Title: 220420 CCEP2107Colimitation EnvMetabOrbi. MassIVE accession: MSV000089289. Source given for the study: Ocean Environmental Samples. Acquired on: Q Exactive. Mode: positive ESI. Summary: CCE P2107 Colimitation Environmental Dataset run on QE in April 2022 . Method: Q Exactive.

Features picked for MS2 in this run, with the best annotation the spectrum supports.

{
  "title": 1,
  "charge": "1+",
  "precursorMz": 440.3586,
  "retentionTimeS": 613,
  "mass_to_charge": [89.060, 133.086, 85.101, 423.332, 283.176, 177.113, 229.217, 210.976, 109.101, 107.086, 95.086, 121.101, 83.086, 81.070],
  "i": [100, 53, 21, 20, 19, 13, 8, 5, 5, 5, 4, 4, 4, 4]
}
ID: Fragments: 133.086 C6H13O3+, 89.060 C4H9O2+. Ion C22H50NO7+, likely [M+NH4]+ of C22H46O7; structure open. (p = 0.99).
Structure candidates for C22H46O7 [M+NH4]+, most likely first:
44% CCCCCCCCCCOCCOCCOCCOCCOCCOCCO
5% CC(C)CCCCCCCOCCOCCOCCOCCOCCOCCO
51% other

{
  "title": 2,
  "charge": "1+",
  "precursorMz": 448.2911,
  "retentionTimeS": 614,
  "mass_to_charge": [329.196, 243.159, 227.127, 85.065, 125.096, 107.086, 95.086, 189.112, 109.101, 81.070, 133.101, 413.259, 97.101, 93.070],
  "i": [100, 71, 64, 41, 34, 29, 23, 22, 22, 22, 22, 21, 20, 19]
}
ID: Fragments: 329.196 C17H29O6+, 243.159 C13H23O4+, 227.127 C12H19O4+, 85.065 C5H9O+. Ion C22H42NO8+, likely [M+NH4]+ of C22H38O8; structure open. (p = 0.97)

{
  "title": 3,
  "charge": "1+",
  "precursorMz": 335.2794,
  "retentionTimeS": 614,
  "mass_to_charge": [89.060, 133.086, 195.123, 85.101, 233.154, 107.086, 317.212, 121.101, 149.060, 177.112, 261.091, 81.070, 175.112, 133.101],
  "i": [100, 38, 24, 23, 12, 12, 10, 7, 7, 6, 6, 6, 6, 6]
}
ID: Assigned ions: 195.123 C8H19O5+, 107.086 C8H11+, 85.101 C6H13+. Ion C18H39O5+, likely [M+H]+ of C18H38O5; structure open. (p = 0.94).
Structure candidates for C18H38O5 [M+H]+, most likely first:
30% 2-[2-[2-(2-decoxyethoxy)ethoxy]ethoxy]ethanol, CCCCCCCCCCOCCOCCOCCOCCO
7% 2-[2-[2-[2-(3-methylnonoxy)ethoxy]ethoxy]ethoxy]ethanol, CCCCCCC(C)CCOCCOCCOCCOCCO
6% 2-[2-[2-[2-(8-methylnonoxy)ethoxy]ethoxy]ethoxy]ethanol, CC(C)CCCCCCCOCCOCCOCCOCCO
3% 2-[2-[2-[2-(7-methylnonoxy)ethoxy]ethoxy]ethoxy]ethanol, CCC(C)CCCCCCOCCOCCOCCOCCO
54% other

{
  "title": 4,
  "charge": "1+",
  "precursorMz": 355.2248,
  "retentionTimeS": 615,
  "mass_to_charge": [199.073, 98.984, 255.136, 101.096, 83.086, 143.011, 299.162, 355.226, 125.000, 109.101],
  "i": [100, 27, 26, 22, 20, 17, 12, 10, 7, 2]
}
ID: Ion C16H36O6P+, likely [M+H]+ of C16H35O6P; structure open. (p = 0.98).
Structure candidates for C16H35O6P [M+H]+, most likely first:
22% CCCCOCCOP(=O)(OCCCC)OCCOCCCC (in silico)
78% other

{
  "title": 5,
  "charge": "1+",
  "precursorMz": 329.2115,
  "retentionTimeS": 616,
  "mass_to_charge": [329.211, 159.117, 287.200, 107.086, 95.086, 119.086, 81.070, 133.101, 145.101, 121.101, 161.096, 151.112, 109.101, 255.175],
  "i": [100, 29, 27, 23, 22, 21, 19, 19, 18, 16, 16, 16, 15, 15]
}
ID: The ion is C21H29O3+. (p = 1.00)

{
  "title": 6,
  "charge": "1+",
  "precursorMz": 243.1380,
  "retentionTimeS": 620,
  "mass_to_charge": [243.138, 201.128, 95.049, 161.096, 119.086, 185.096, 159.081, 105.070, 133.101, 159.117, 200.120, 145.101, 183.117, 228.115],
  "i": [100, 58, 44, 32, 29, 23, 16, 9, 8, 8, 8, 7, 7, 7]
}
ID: Peaks explained: 201.128 C14H17O+, 185.096 C13H13O+, 161.096 C11H13O+, 159.081 C11H11O+, 119.086 C9H11+, 95.049 C6H7O+. The ion is C16H19O2+. (p = 1.00)

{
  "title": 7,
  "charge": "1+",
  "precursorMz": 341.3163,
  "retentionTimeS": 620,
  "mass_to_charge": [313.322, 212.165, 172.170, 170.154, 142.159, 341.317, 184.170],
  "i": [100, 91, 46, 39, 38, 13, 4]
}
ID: Ion C20H41N2O2+, likely [M+H]+ of C20H40N2O2; structure open. (p = 0.99)

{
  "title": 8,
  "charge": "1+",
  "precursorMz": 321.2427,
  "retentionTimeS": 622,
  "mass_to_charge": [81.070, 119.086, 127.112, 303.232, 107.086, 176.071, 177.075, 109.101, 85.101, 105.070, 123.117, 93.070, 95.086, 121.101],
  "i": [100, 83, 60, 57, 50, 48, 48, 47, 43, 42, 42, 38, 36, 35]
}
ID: Main product ions: 303.232 C20H31O2+, 127.112 C8H15O+, 119.086 C9H11+, 109.101 C8H13+, 107.086 C8H11+, 81.070 C6H9+. Ion C20H33O3+, likely [M+H]+ of C20H32O3; structure open. (p = 0.95)

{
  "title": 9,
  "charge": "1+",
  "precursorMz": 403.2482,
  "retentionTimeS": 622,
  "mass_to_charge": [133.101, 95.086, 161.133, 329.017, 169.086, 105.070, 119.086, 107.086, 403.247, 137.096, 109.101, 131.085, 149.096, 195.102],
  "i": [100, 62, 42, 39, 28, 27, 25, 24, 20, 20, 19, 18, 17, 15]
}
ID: The ion is C24H35O5+. (p = 1.00)

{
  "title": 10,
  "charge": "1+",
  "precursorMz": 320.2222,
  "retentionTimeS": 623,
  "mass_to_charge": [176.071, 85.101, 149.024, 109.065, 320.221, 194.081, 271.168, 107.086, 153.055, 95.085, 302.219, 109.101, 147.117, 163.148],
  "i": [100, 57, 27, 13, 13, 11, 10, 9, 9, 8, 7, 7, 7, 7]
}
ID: The ion is C19H30NO3+. (p = 1.00)

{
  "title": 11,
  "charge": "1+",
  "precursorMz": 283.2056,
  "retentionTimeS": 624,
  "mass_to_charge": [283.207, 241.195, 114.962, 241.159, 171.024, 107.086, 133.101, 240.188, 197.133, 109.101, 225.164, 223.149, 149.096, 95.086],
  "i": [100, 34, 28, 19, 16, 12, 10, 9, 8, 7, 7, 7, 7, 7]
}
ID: Fragment formulas: 241.195 C18H25+, 241.159 C17H21O+, 107.086 C8H11+. The ion is C20H27O+. (p = 1.00)

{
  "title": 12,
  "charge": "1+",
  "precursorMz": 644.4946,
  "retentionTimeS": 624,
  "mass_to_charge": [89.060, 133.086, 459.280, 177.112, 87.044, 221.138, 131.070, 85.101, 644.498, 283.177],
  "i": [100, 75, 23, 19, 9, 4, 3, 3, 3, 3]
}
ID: Ion C32H70NO11+, likely [M+NH4]+ of C32H66O11; structure open. Likely class: Organooxygen compounds. (p = 0.90).
Structure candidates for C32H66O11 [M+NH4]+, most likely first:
37% CCCCCCCCCCCCOCCOCCOCCOCCOCCOCCOCCOCCOCCOCCO
6% CC(C)CC(C)CC(CC(C)C)OCCOCCOCCOCCOCCOCCOCCOCCOCCOCCO
4% CCCCCCCCCCC(C)OCCOCCOCCOCCOCCOCCOCCOCCOCCOCCO (in silico)
53% other

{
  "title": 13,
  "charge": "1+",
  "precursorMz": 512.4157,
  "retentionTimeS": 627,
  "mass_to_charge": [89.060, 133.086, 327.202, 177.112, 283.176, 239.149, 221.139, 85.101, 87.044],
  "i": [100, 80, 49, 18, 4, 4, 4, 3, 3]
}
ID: Fragment formulas: 327.202 C14H31O8+, 133.086 C6H13O3+, 89.060 C4H9O2+. Ion C26H58NO8+, likely [M+NH4]+ of C26H54O8; structure open. (p = 0.96).
Structure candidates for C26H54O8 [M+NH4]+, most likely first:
30% Dodecylheptaglycol, CCCCCCCCCCCCOCCOCCOCCOCCOCCOCCOCCO
5% CCCCCCCCCCC(C)OCCOCCOCCOCCOCCOCCOCCO (in silico)
65% other

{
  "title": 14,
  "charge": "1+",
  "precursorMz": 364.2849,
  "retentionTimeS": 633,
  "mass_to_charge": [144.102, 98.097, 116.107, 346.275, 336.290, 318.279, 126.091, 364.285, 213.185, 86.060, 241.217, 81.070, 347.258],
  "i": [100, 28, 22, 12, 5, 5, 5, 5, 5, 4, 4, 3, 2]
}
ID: The ion is C22H38NO3+. (p = 0.99)

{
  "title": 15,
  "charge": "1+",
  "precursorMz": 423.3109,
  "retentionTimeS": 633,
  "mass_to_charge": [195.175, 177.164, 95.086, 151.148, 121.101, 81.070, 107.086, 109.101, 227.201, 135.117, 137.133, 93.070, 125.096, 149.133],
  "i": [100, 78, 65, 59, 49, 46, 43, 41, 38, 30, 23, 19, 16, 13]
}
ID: The ion is C25H43O5+. (p = 0.99)

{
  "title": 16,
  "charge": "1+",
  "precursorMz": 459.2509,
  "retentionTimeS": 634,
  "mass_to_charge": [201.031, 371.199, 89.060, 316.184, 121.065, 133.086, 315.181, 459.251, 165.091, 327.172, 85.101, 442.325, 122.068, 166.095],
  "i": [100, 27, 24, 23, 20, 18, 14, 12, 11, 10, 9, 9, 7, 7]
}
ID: The ion is C25H40KO5+. Another ion of the same compound would help confirm this. (p = 0.90)

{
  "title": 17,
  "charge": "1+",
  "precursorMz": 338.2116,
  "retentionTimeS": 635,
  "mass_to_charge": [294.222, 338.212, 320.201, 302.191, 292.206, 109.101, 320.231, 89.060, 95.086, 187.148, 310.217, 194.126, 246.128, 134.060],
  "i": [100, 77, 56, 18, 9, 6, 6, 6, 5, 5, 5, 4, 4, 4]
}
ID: Main product ions: 320.201 C22H26NO+, 302.191 C22H24N+, 294.222 C21H28N+. The ion is C22H28NO2+. (p = 1.00)

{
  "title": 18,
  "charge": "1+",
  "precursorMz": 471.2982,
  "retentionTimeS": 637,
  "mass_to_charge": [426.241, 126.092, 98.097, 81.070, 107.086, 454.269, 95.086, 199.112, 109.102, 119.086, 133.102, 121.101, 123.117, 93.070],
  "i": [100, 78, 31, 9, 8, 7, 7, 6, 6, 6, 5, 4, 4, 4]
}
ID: Level 4: C23H39FN4O5 | [M+H]+.

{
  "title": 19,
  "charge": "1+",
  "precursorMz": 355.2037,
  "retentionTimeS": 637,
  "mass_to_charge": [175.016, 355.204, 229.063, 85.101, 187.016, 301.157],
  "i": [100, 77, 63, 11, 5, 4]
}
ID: Ion C19H32O4P+, likely [M+H]+ of C19H31O4P; structure open. (p = 0.93)

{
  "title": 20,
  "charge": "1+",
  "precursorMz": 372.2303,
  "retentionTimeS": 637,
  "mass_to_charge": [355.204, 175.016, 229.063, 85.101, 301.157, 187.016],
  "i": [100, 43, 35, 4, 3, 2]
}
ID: The ion is C19H35NO4P+. Another ion of the same compound would help confirm this. (p = 0.91)
